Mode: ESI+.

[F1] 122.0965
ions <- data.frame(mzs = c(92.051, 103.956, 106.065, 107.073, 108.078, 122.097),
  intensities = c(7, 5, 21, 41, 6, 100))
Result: Ion C8H12N+, likely [M+H]+ of C8H11N; structure open. Observed at 12.0 min.
Annotated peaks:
- 92.051: C6H6N+
- 106.065: C7H8N+
- 122.097: C8H12N+ (precursor)

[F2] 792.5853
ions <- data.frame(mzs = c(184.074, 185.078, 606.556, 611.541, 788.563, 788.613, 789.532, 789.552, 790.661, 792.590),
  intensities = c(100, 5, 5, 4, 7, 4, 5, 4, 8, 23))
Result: [M+H]+ of PC O-38:6, C46H82NO7P (rule-based lipid annotation). Observed at 10.5 min.
Annotated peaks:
- 184.074: C5H15NO4P+
- 606.556: C35H77NO4P+
- 611.541: C41H71O3+
- 792.590: C46H83NO7P+ (precursor)

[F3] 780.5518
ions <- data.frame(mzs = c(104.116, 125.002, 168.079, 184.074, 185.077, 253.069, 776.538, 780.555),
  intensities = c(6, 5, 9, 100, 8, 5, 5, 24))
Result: phosphatidylcholine; PC 36:5; C44H78NO8P; [M+H]+. Observed at 11.0 min.
Annotated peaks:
- 168.079: C5H15NO3P+
- 184.074: C5H15NO4P+
- 780.555: C44H79NO8P+ (precursor)

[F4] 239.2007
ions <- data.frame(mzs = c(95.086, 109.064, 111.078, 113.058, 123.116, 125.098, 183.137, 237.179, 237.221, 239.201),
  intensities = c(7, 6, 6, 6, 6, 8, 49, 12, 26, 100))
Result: Composition C15H27O2+; not identified further. Observed at 8.6 min.
Annotated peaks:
- 95.086: C7H11+
- 109.064: C7H9O+
- 123.116: C9H15+
- 183.137: C11H19O2+
- 239.201: C15H27O2+ (precursor)

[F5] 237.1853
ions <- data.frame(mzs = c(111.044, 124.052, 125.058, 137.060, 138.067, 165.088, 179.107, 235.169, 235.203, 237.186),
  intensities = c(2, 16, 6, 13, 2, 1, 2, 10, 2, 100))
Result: Composition C15H25O2+; not identified further. Observed at 7.7 min.
Annotated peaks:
- 111.044: C6H7O2+
- 137.060: C8H9O2+
- 179.107: C11H15O2+
- 237.186: C15H25O2+ (precursor)

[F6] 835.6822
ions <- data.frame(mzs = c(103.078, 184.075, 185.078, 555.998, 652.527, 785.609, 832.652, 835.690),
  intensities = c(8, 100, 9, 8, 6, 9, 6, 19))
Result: Composition C46H96N2O8P+; not identified further. Class: Glycerophospholipids. Observed at 9.3 min.
Annotated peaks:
- 652.527: C35H75NO7P+
- 835.690: C46H96N2O8P+ (precursor)

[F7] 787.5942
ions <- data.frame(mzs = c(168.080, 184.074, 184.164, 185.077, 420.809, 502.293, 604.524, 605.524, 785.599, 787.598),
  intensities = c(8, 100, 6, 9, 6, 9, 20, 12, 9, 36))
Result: Best ion formula, uncertain: C43H84N2O8P+. Observed at 9.8 min.
Annotated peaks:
- 184.074: C5H15NO4P+
- 502.293: C25H45NO7P+
- 787.598: C43H84N2O8P+ (precursor)

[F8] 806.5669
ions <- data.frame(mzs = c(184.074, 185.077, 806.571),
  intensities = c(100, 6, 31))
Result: [M+H]+ of PC 38:6, C46H80NO8P (rule-based lipid annotation). Observed at 9.7 min.
Annotated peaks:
- 184.074: C5H15NO4P+
- 806.571: C46H81NO8P+ (precursor)

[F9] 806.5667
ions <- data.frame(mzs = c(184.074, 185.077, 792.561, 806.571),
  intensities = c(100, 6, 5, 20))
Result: Fragments are those of a phosphatidylcholine. Mass fits PC 38:6, C46H80NO8P, as [M+H]+. Sum composition; the individual chains are not resolved. Observed at 9.3 min.
Annotated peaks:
- 184.074: C5H15NO4P+
- 792.561: C45H79NO8P+
- 806.571: C46H81NO8P+ (precursor)

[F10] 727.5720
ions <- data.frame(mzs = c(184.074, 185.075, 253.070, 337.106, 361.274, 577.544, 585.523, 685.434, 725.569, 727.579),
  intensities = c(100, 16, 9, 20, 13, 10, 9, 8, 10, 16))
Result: SM 36:3;O2, C41H79N2O6P, [M+H]+; sphingomyelin by its class-specific fragments. Sum composition; the individual chains are not resolved. Observed at 10.3 min.
Annotated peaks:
- 184.074: C5H15NO4P+
- 361.274: C23H37O3+
- 727.579: C41H80N2O6P+ (precursor)

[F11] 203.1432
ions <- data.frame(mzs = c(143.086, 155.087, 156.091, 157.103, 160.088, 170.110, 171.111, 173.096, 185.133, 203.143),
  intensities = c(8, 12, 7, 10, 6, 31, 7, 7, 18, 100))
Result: Composition C14H19O+; not identified further. Observed at 7.4 min.
Annotated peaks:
- 143.086: C11H11+
- 155.087: C12H11+
- 157.103: C12H13+
- 173.096: C12H13O+
- 185.133: C14H17+
- 203.143: C14H19O+ (precursor)

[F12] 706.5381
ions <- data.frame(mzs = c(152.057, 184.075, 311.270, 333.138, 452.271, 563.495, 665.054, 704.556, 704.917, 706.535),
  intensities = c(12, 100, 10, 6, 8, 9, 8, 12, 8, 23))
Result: phosphatidylcholine; PC 30:0; C38H76NO8P; [M+H]+. Observed at 14.2 min.

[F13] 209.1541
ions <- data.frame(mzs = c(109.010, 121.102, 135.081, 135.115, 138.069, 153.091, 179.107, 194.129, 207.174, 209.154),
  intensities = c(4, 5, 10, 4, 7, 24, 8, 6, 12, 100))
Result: Composition C13H21O2+; not identified further. Observed at 7.3 min.
Annotated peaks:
- 121.102: C9H13+
- 135.081: C9H11O+
- 153.091: C9H13O2+
- 179.107: C11H15O2+
- 209.154: C13H21O2+ (precursor)

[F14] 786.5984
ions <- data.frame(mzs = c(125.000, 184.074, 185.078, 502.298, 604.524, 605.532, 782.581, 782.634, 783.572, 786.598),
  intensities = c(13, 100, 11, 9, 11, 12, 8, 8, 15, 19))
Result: Composition C44H85NO8P+; not identified further. Class: Glycerophospholipids. Observed at 9.7 min.
Annotated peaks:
- 125.000: C2H6O4P+
- 184.074: C5H15NO4P+
- 786.598: C44H85NO8P+ (precursor)

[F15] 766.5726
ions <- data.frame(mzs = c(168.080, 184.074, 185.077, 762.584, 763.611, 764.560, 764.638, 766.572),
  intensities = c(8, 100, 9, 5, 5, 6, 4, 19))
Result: [M+H]+ of PC O-36:5, C44H80NO7P (rule-based lipid annotation). Only the total of carbons and double bonds is known. Observed at 10.4 min.
Annotated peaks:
- 168.080: C12H10N+
- 184.074: C5H15NO4P+
- 766.572: C44H81NO7P+ (precursor)

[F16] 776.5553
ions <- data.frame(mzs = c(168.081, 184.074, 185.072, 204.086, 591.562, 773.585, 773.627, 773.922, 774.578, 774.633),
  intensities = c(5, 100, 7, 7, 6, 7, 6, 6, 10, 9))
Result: Precursor ion composition C45H79NO7P+; no structure assigned. Observed at 10.0 min.
Annotated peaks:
- 168.081: C12H10N+
- 184.074: C5H15NO4P+

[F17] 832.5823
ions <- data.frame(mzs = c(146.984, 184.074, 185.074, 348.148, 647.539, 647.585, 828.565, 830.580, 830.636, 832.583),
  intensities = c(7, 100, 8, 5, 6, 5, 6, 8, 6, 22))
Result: Ion C48H83NO8P+, likely [M+H]+ of C48H82NO8P; structure open. Class: Glycerophospholipids. Observed at 10.1 min.
Annotated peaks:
- 146.984: C4H4O4P+
- 184.074: C5H15NO4P+
- 832.583: C48H83NO8P+ (precursor)

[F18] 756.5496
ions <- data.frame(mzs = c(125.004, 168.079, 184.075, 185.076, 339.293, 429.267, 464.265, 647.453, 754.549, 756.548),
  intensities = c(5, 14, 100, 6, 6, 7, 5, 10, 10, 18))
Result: phosphatidylcholine; PC 34:3; C42H78NO8P; [M+H]+. Observed at 9.1 min.
Annotated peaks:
- 168.079: C5H15NO3P+
- 756.548: C42H79NO8P+ (precursor)

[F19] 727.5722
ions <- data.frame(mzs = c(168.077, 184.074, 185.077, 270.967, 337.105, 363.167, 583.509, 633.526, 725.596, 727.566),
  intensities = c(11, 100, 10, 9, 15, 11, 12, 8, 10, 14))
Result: sphingomyelin; SM 36:3;O2; C41H79N2O6P; [M+H]+. Observed at 9.3 min.
Annotated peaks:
- 184.074: C5H15NO4P+
- 363.167: C15H28N2O6P+

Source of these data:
Species: Tunicata
Acquired on: Bruker Maxis qTOF
Preparation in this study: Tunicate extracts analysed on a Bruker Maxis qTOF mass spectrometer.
Method: Bruker Maxis qTOF
Setting: South Africa marine collection
Material: tunicate extract
Study: South African Tunicate Collection
